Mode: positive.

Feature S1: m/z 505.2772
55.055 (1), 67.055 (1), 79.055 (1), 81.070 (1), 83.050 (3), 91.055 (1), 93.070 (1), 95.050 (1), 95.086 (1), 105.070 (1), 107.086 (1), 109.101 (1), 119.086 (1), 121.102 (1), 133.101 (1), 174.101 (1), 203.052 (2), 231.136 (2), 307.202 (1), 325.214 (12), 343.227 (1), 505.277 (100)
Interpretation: Ion C26H42NaO8+, likely [M+Na]+ of C26H42O8; structure open. Likely class: Prenol lipids. Collision energy 27.5.
Peak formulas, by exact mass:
  55.055: C4H7+
  67.055: C5H7+
  79.055: C6H7+
  81.070: C6H9+
  83.050: C5H7O+
  91.055: C7H7+
  93.070: C7H9+
  95.050: C6H7O+
  95.086: C7H11+
  105.070: C8H9+
  107.086: C8H11+
  109.101: C8H13+
  119.086: C9H11+
  121.102: C9H13+
  133.101: C10H13+
  203.052: C6H12NaO6+
  231.136: C13H20NaO2+
  325.214: C20H30NaO2+
  343.227: C22H31O3+
  505.277: C26H42NaO8+ (precursor)

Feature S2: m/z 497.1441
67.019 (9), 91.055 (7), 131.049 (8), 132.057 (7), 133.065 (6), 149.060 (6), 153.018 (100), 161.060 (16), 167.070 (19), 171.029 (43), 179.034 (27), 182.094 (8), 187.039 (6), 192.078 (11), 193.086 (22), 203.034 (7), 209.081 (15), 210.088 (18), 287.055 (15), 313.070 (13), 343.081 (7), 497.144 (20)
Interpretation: Composition C26H25O10+; not identified further. Collision energy 27.5.
Peak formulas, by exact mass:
  67.019: C4H3O+
  91.055: C7H7+
  131.049: C9H7O+
  133.065: C9H9O+
  149.060: C9H9O2+
  153.018: C7H5O4+
  161.060: C10H9O2+
  167.070: C9H11O3+
  171.029: C7H7O5+
  179.034: C9H7O4+
  187.039: C11H7O3+
  192.078: C11H12O3+•
  193.086: C11H13O3+
  203.034: C11H7O4+
  209.081: C11H13O4+
  210.088: C11H14O4+•
  287.055: C15H11O6+
  313.070: C17H13O6+
  343.081: C18H15O7+
  497.144: C26H25O10+ (precursor)

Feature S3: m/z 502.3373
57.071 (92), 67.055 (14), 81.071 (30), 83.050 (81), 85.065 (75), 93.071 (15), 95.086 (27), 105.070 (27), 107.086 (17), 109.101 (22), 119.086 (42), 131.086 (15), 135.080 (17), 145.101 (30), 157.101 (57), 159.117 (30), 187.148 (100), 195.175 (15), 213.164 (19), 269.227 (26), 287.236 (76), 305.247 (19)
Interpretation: Ion C26H48NO8+, likely [M+NH4]+ of C26H44O8; structure open. Collision energy 27.5.
Peak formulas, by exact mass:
  57.071: C4H9+
  67.055: C5H7+
  81.071: C6H9+
  83.050: C5H7O+
  85.065: C5H9O+
  93.071: C7H9+
  95.086: C7H11+
  105.070: C8H9+
  107.086: C8H11+
  109.101: C8H13+
  119.086: C9H11+
  131.086: C10H11+
  135.080: C9H11O+
  145.101: C11H13+
  157.101: C12H13+
  159.117: C12H15+
  187.148: C14H19+
  195.175: C13H23O+
  213.164: C16H21+
  269.227: C20H29+

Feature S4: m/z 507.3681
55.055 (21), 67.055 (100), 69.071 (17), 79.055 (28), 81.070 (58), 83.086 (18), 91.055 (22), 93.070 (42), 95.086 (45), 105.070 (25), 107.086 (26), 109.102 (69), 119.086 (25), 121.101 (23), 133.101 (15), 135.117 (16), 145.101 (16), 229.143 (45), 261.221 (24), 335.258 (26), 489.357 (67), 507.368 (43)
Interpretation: Composition C30H51O6+; not identified further. Collision energy 27.5.
Peak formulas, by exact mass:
  55.055: C4H7+
  67.055: C5H7+
  69.071: C5H9+
  79.055: C6H7+
  81.070: C6H9+
  83.086: C6H11+
  91.055: C7H7+
  93.070: C7H9+
  95.086: C7H11+
  105.070: C8H9+
  107.086: C8H11+
  109.102: C8H13+
  119.086: C9H11+
  121.101: C9H13+
  133.101: C10H13+
  135.117: C10H15+
  145.101: C11H13+
  229.143: C12H21O4+
  261.221: C18H29O+
  335.258: C21H35O3+
  489.357: C30H49O5+
  507.368: C30H51O6+ (precursor)

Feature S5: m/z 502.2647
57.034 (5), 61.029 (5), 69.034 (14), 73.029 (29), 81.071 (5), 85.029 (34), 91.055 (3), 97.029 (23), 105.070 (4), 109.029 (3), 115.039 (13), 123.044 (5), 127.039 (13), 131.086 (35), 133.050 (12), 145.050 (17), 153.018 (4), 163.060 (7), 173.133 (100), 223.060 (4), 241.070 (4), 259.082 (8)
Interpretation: Ion C24H40NO10+, likely [M+NH4]+ of C24H36O10; structure open. Collision energy 27.5.
Peak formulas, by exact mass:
  57.034: C3H5O+
  61.029: C2H5O2+
  69.034: C4H5O+
  73.029: C3H5O2+
  81.071: C6H9+
  85.029: C4H5O2+
  97.029: C5H5O2+
  115.039: C5H7O3+
  123.044: C7H7O2+
  127.039: C6H7O3+
  131.086: C10H11+
  133.050: C5H9O4+
  145.050: C6H9O4+
  163.060: C6H11O5+
  173.133: C13H17+
  241.070: C11H13O6+
  259.082: C11H15O7+

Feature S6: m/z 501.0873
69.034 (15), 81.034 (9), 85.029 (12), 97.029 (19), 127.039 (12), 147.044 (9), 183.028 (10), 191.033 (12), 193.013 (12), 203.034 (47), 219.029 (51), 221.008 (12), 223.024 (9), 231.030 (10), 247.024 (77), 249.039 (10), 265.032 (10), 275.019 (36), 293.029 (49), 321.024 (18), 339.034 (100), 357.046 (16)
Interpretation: Composition C20H21O15+; not identified further. Collision energy 27.5.
Peak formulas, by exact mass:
  69.034: C4H5O+
  81.034: C5H5O+
  85.029: C4H5O2+
  97.029: C5H5O2+
  127.039: C6H7O3+
  147.044: C9H7O2+
  183.028: C8H7O5+
  191.033: C10H7O4+
  193.013: C9H5O5+
  203.034: C11H7O4+
  219.029: C11H7O5+
  223.024: C10H7O6+
  231.030: C12H7O5+
  247.024: C12H7O6+
  249.039: C12H9O6+
  275.019: C13H7O7+
  293.029: C13H9O8+
  321.024: C14H9O9+
  339.034: C14H11O10+
  357.046: C14H13O11+

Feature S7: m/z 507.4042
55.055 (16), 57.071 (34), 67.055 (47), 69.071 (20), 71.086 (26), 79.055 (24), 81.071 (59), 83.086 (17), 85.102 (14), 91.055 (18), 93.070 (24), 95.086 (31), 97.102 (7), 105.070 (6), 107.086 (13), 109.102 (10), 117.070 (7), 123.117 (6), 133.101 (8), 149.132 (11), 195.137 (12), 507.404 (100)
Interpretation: Tentative composition C31H55O5+. Collision energy 27.5.
Peak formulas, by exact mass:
  55.055: C4H7+
  57.071: C4H9+
  67.055: C5H7+
  69.071: C5H9+
  71.086: C5H11+
  79.055: C6H7+
  81.071: C6H9+
  83.086: C6H11+
  85.102: C6H13+
  91.055: C7H7+
  93.070: C7H9+
  95.086: C7H11+
  97.102: C7H13+
  105.070: C8H9+
  107.086: C8H11+
  109.102: C8H13+
  117.070: C9H9+
  123.117: C9H15+
  133.101: C10H13+
  149.132: C11H17+
  195.137: C12H19O2+
  507.404: C31H55O5+ (precursor)

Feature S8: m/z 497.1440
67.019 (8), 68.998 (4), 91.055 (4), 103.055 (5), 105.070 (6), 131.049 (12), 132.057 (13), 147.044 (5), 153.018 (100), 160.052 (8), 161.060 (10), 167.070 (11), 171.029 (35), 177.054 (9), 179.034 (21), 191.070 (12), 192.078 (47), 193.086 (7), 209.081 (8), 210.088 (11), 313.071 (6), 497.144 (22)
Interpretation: Composition C26H25O10+; not identified further. Collision energy 27.5.
Peak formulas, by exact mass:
  67.019: C4H3O+
  68.998: C3HO2+
  91.055: C7H7+
  103.055: C8H7+
  105.070: C8H9+
  131.049: C9H7O+
  132.057: C9H8O+•
  147.044: C9H7O2+
  153.018: C7H5O4+
  161.060: C10H9O2+
  167.070: C9H11O3+
  171.029: C7H7O5+
  177.054: C10H9O3+
  179.034: C9H7O4+
  191.070: C11H11O3+
  192.078: C11H12O3+•
  193.086: C11H13O3+
  209.081: C11H13O4+
  210.088: C11H14O4+•
  313.071: C17H13O6+
  497.144: C26H25O10+ (precursor)

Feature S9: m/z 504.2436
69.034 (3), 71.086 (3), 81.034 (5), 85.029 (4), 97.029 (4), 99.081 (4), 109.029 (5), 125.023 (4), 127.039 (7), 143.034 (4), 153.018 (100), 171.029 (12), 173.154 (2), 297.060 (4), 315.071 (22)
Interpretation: Ion C23H38NO11+, likely [M+NH4]+ of C23H34O11; structure open. Collision energy 27.5.
Peak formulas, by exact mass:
  81.034: C5H5O+
  85.029: C4H5O2+
  99.081: C6H11O+
  109.029: C6H5O2+
  127.039: C6H7O3+
  153.018: C7H5O4+
  171.029: C7H7O5+
  315.071: C13H15O9+

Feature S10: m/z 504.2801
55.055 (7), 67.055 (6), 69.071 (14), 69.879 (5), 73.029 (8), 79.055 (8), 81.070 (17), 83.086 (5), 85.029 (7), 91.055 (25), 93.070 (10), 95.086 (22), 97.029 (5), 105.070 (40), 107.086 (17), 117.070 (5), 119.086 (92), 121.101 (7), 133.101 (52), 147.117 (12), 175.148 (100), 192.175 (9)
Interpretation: Ion C24H42NO10+, likely [M+NH4]+ of C24H38O10; structure open. Collision energy 27.5.
Peak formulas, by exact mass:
  55.055: C4H7+
  67.055: C5H7+
  69.071: C5H9+
  73.029: C3H5O2+
  79.055: C6H7+
  81.070: C6H9+
  83.086: C6H11+
  85.029: C4H5O2+
  91.055: C7H7+
  93.070: C7H9+
  95.086: C7H11+
  97.029: C5H5O2+
  105.070: C8H9+
  107.086: C8H11+
  117.070: C9H9+
  119.086: C9H11+
  121.101: C9H13+
  133.101: C10H13+
  147.117: C11H15+
  175.148: C13H19+
  192.175: C13H22N+

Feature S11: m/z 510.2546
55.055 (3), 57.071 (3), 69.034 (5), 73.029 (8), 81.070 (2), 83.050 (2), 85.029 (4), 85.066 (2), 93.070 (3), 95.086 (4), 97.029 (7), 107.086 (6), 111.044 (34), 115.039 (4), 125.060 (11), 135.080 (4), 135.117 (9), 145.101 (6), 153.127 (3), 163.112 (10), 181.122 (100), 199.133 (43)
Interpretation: Ion C22H40NO12+, likely [M+NH4]+ of C22H36O12; structure open. Collision energy 27.5.
Peak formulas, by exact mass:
  69.034: C4H5O+
  73.029: C3H5O2+
  95.086: C7H11+
  97.029: C5H5O2+
  107.086: C8H11+
  111.044: C6H7O2+
  115.039: C5H7O3+
  125.060: C7H9O2+
  135.080: C9H11O+
  135.117: C10H15+
  145.101: C11H13+
  163.112: C11H15O+
  181.122: C11H17O2+
  199.133: C11H19O3+

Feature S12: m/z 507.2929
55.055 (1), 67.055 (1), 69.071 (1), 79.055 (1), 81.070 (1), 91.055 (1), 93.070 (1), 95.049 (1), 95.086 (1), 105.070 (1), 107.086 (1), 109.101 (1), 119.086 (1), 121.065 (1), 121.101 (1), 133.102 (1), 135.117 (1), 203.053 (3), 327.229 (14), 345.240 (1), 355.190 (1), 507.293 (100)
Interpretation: Ion C26H44NaO8+, likely [M+Na]+ of C26H44O8; structure open. Likely class: Prenol lipids. Collision energy 27.5.
Peak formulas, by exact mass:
  67.055: C5H7+
  69.071: C5H9+
  79.055: C6H7+
  81.070: C6H9+
  91.055: C7H7+
  93.070: C7H9+
  95.086: C7H11+
  105.070: C8H9+
  107.086: C8H11+
  109.101: C8H13+
  119.086: C9H11+
  121.101: C9H13+
  133.102: C10H13+
  203.053: C6H12NaO6+
  327.229: C20H32NaO2+
  345.240: C20H34NaO3+
  507.293: C26H44NaO8+ (precursor)

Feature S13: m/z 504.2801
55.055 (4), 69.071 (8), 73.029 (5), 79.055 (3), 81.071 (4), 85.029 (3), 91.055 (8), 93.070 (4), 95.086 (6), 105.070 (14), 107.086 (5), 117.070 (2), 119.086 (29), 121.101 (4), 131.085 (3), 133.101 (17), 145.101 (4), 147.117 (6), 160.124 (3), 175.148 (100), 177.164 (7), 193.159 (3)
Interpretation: Ion C24H42NO10+, likely [M+NH4]+ of C24H38O10; structure open. Collision energy 27.5.
Peak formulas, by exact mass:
  69.071: C5H9+
  73.029: C3H5O2+
  81.071: C6H9+
  91.055: C7H7+
  95.086: C7H11+
  105.070: C8H9+
  107.086: C8H11+
  119.086: C9H11+
  121.101: C9H13+
  133.101: C10H13+
  145.101: C11H13+
  147.117: C11H15+
  175.148: C13H19+
  177.164: C13H21+

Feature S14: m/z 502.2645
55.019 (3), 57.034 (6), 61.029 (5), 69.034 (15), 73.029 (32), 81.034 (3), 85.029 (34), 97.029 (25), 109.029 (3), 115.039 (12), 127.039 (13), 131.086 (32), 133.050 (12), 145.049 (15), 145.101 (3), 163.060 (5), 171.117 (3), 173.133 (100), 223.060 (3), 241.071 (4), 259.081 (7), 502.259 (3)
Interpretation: Ion C24H40NO10+, likely [M+NH4]+ of C24H36O10; structure open. Collision energy 27.5.
Peak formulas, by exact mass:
  57.034: C3H5O+
  61.029: C2H5O2+
  69.034: C4H5O+
  73.029: C3H5O2+
  85.029: C4H5O2+
  97.029: C5H5O2+
  115.039: C5H7O3+
  127.039: C6H7O3+
  131.086: C10H11+
  133.050: C5H9O4+
  145.049: C6H9O4+
  163.060: C6H11O5+
  173.133: C13H17+
  241.071: C11H13O6+
  259.081: C11H15O7+
  502.259: C24H40NO10+ (precursor)

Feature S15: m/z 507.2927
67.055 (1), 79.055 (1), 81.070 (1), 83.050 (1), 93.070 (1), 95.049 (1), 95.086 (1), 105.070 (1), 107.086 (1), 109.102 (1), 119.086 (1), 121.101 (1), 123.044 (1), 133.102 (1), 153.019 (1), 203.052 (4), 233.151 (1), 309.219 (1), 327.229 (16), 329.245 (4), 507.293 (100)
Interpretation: Ion C26H44NaO8+, likely [M+Na]+ of C26H44O8; structure open. Likely class: Prenol lipids. Collision energy 27.5.
Peak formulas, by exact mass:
  67.055: C5H7+
  79.055: C6H7+
  81.070: C6H9+
  83.050: C5H7O+
  93.070: C7H9+
  95.086: C7H11+
  105.070: C8H9+
  109.102: C8H13+
  119.086: C9H11+
  121.101: C9H13+
  153.019: C7H5O4+
  203.052: C6H12NaO6+
  233.151: C13H22NaO2+
  309.219: C20H30NaO+
  327.229: C20H32NaO2+
  329.245: C20H34NaO2+
  507.293: C26H44NaO8+ (precursor)

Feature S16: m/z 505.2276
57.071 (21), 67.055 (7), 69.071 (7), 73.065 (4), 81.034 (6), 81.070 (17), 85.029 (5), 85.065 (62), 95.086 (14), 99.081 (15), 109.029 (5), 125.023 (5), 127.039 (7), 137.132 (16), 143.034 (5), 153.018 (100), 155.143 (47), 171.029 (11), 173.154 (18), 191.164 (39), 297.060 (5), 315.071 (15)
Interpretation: Tentative composition C23H37O12+. Collision energy 27.5.
Peak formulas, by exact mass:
  57.071: C4H9+
  67.055: C5H7+
  69.071: C5H9+
  73.065: C4H9O+
  81.034: C5H5O+
  81.070: C6H9+
  85.029: C4H5O2+
  85.065: C5H9O+
  95.086: C7H11+
  99.081: C6H11O+
  109.029: C6H5O2+
  125.023: C6H5O3+
  127.039: C6H7O3+
  137.132: C10H17+
  143.034: C6H7O4+
  153.018: C7H5O4+
  155.143: C10H19O+
  171.029: C7H7O5+
  173.154: C10H21O2+
  191.164: C10H23O3+
  315.071: C13H15O9+

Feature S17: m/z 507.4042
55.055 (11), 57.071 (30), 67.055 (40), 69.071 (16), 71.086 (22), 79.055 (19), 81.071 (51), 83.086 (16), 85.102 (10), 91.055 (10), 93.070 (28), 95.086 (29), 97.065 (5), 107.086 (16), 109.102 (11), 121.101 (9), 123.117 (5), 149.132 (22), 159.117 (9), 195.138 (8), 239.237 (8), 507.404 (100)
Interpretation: Tentative composition C31H55O5+. Collision energy 27.5.
Peak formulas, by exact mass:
  55.055: C4H7+
  57.071: C4H9+
  67.055: C5H7+
  69.071: C5H9+
  71.086: C5H11+
  79.055: C6H7+
  81.071: C6H9+
  83.086: C6H11+
  85.102: C6H13+
  91.055: C7H7+
  93.070: C7H9+
  95.086: C7H11+
  97.065: C6H9O+
  107.086: C8H11+
  109.102: C8H13+
  121.101: C9H13+
  123.117: C9H15+
  149.132: C11H17+
  159.117: C12H15+
  195.138: C12H19O2+
  239.237: C16H31O+
  507.404: C31H55O5+ (precursor)

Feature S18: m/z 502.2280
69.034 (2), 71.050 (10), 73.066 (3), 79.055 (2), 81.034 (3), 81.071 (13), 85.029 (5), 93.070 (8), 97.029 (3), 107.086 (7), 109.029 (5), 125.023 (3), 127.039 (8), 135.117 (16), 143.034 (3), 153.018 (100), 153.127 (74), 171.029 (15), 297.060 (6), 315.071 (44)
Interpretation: Ion C23H36NO11+, likely [M+NH4]+ of C23H32O11; structure open. Likely class: Benzene and substituted derivatives. Collision energy 27.5.
Structure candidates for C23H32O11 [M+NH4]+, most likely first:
  24% CC1(C)OC2(C)CCC1CC2OC1OC(COC(=O)c2cc(O)c(O)c(O)c2)C(O)C(O)C1O
  5% CC(C)(O)C1CC=C(COC2OC(COC(=O)c3cc(O)c(O)c(O)c3)C(O)C(O)C2O)CC1
  71% not listed
Peak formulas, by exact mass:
  71.050: C4H7O+
  81.071: C6H9+
  85.029: C4H5O2+
  93.070: C7H9+
  107.086: C8H11+
  109.029: C6H5O2+
  127.039: C6H7O3+
  135.117: C10H15+
  153.018: C7H5O4+
  153.127: C10H17O+
  171.029: C7H7O5+
  297.060: C13H13O8+
  315.071: C13H15O9+

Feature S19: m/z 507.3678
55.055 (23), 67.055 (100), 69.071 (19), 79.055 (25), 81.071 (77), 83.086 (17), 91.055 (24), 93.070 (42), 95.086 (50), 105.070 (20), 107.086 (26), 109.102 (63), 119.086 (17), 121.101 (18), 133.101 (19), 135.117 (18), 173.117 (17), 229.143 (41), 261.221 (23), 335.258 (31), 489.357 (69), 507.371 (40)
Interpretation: Composition C30H51O6+; not identified further. Collision energy 27.5.
Peak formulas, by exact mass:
  55.055: C4H7+
  67.055: C5H7+
  69.071: C5H9+
  79.055: C6H7+
  81.071: C6H9+
  83.086: C6H11+
  91.055: C7H7+
  93.070: C7H9+
  95.086: C7H11+
  105.070: C8H9+
  107.086: C8H11+
  109.102: C8H13+
  119.086: C9H11+
  121.101: C9H13+
  133.101: C10H13+
  135.117: C10H15+
  173.117: C9H17O3+
  229.143: C12H21O4+
  261.221: C18H29O+
  335.258: C21H35O3+
  489.357: C30H49O5+
  507.371: C30H51O6+ (precursor)

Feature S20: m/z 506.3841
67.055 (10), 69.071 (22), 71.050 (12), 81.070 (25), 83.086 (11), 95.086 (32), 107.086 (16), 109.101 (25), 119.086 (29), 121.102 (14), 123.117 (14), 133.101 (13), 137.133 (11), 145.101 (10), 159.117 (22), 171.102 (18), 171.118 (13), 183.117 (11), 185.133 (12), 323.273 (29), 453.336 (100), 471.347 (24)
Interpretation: Ion C30H52NO5+, likely [M+NH4]+ of C30H48O5; structure open. Collision energy 27.5.
Peak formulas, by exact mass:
  67.055: C5H7+
  69.071: C5H9+
  71.050: C4H7O+
  81.070: C6H9+
  83.086: C6H11+
  95.086: C7H11+
  107.086: C8H11+
  109.101: C8H13+
  119.086: C9H11+
  121.102: C9H13+
  123.117: C9H15+
  133.101: C10H13+
  137.133: C10H17+
  145.101: C11H13+
  159.117: C12H15+
  171.102: C9H15O3+
  171.118: C13H15+
  183.117: C14H15+
  185.133: C14H17+
  453.336: C30H45O3+
  471.347: C30H47O4+

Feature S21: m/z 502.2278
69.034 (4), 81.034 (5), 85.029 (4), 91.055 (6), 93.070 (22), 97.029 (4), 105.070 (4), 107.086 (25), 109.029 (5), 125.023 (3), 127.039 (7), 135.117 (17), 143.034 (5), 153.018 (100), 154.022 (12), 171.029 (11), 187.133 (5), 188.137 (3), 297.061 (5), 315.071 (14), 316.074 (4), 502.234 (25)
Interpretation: Ion C23H36NO11+, likely [M+NH4]+ of C23H32O11; structure open. Collision energy 27.5.
Peak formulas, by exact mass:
  81.034: C5H5O+
  85.029: C4H5O2+
  91.055: C7H7+
  93.070: C7H9+
  97.029: C5H5O2+
  107.086: C8H11+
  109.029: C6H5O2+
  127.039: C6H7O3+
  135.117: C10H15+
  143.034: C6H7O4+
  153.018: C7H5O4+
  171.029: C7H7O5+
  187.133: C10H19O3+
  297.061: C13H13O8+
  315.071: C13H15O9+
  502.234: C23H36NO11+ (precursor)

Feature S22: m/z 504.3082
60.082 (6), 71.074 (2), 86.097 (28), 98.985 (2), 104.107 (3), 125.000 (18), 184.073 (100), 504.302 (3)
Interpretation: LPC 17:3, C25H46NO7P, [M+H]+; lysophosphatidylcholine by its class-specific fragments. Collision energy 27.5.
Peak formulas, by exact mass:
  60.082: C3H10N+
  86.097: C5H12N+
  125.000: C2H6O4P+
  184.073: C5H15NO4P+

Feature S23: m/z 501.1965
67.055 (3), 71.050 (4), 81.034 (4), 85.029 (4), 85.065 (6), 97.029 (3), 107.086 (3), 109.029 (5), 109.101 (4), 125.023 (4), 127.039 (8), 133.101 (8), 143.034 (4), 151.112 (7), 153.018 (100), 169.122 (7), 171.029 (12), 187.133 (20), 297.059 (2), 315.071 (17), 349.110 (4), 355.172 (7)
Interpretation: Ion C23H33O12+, likely [M+H]+ of C23H32O12; structure open. Collision energy 27.5.
Peak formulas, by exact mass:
  71.050: C4H7O+
  85.029: C4H5O2+
  85.065: C5H9O+
  109.029: C6H5O2+
  127.039: C6H7O3+
  133.101: C10H13+
  143.034: C6H7O4+
  151.112: C10H15O+
  153.018: C7H5O4+
  169.122: C10H17O2+
  171.029: C7H7O5+
  187.133: C10H19O3+
  315.071: C13H15O9+

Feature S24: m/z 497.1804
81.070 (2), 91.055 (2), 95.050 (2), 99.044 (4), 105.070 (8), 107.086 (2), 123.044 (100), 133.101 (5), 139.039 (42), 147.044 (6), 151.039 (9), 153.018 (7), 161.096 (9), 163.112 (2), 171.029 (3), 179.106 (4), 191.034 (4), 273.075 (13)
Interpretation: Precursor ion composition C27H29O9+; no structure assigned. Collision energy 27.5.
Peak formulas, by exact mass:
  99.044: C5H7O2+
  105.070: C8H9+
  123.044: C7H7O2+
  133.101: C10H13+
  139.039: C7H7O3+
  147.044: C9H7O2+
  151.039: C8H7O3+
  153.018: C7H5O4+
  161.096: C11H13O+
  273.075: C15H13O5+

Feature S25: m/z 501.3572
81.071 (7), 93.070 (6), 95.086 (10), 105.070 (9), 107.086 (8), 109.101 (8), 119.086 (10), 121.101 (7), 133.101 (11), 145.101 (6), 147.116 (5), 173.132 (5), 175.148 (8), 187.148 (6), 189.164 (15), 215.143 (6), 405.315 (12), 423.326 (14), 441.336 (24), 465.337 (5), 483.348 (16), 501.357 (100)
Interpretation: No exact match. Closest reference: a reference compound, COC(=O)C1(C)CCC2(C)CCC3(C)C(=C2C1)CC(=O)C1C2(C)CCC(=O)C(C)(C)C2CCC13C ([M+H]+ 483.3469), shifted by +18.0106 (+H2O). That gives C31H49O5+. The formula is firmer than the structure. Collision energy 27.5.
Peak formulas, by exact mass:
  81.071: C6H9+
  93.070: C7H9+
  95.086: C7H11+
  105.070: C8H9+
  107.086: C8H11+
  109.101: C8H13+
  119.086: C9H11+
  121.101: C9H13+
  133.101: C10H13+
  145.101: C11H13+
  147.116: C11H15+
  173.132: C13H17+
  175.148: C13H19+
  187.148: C14H19+
  189.164: C14H21+
  215.143: C15H19O+
  423.326: C29H43O2+
  441.336: C29H45O3+
  465.337: C31H45O3+
  483.348: C31H47O4+
  501.357: C31H49O5+ (precursor)

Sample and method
Species named by the depositors: Vernicia fordii
Mass spectrometer: Q Exactive
Project: Reference metabolome of Vernicia fordii, several tissues, redundant spectra removed
